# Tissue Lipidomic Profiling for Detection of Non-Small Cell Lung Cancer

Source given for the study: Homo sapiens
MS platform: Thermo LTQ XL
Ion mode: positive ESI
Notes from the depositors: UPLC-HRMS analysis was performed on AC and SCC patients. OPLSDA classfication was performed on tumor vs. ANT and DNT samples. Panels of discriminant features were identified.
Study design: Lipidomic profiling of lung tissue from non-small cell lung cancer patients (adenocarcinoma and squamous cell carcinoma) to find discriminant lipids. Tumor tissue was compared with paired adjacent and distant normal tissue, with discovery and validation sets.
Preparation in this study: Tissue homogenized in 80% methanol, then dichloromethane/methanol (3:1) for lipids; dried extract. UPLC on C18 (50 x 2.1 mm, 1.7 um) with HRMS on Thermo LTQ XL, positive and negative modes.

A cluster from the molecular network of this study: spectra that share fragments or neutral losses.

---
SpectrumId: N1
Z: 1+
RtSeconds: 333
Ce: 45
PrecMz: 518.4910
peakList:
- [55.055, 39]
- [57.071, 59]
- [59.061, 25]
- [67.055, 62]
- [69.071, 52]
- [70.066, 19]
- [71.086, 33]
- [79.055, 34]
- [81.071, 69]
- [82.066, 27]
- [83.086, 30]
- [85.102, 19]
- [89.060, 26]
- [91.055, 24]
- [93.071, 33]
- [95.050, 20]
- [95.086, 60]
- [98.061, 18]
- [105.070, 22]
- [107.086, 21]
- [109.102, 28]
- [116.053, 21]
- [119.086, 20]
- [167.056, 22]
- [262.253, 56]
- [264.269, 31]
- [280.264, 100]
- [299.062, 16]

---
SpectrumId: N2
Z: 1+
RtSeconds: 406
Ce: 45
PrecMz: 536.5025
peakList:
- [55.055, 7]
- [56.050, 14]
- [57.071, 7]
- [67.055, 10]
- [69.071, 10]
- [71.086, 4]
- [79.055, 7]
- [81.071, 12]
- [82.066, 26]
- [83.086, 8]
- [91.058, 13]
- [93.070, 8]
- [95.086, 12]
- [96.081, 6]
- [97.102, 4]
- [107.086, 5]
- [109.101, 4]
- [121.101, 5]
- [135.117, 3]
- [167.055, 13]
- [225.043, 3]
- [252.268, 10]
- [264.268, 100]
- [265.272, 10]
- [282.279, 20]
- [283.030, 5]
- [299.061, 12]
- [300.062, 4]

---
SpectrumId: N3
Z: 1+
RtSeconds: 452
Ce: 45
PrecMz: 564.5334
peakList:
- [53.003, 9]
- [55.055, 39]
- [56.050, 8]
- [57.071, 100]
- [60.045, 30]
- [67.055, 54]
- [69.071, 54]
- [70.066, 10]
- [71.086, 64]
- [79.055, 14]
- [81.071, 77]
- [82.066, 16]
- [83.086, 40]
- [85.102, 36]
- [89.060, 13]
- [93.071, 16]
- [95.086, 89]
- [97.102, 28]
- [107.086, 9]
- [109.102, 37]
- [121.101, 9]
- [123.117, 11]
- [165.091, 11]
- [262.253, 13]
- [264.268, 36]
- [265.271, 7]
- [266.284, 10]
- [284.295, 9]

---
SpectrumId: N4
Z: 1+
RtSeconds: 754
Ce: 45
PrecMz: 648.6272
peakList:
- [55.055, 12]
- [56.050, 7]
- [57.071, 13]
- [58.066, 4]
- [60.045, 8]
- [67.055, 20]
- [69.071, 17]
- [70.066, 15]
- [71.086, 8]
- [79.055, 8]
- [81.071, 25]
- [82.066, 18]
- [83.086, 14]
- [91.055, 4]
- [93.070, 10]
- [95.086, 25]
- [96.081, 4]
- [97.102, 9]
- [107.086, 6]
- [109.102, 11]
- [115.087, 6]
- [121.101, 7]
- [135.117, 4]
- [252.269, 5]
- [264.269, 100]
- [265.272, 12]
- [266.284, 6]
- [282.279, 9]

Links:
N3 to N4: +84.094, +C6H12
N1 to N3: +46.042, +C2H6O
N2 to N4: +112.125, +C8H16

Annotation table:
N3: Level 3: Cer 36:2;O2 | C36H69NO3 | [M+H]+.
N4: Lipid: Cer 18:1;O2/24:1 (C42H81NO3, [M+H]+). Double-bond positions are not determined.
N1: [M+H-H2O]+ of Cer 34:2;O2, C34H65NO3 (rule-based lipid annotation).
N2: Cer 18:1;O2/16:1, C34H65NO3, [M+H]+; ceramide by its class-specific fragments.
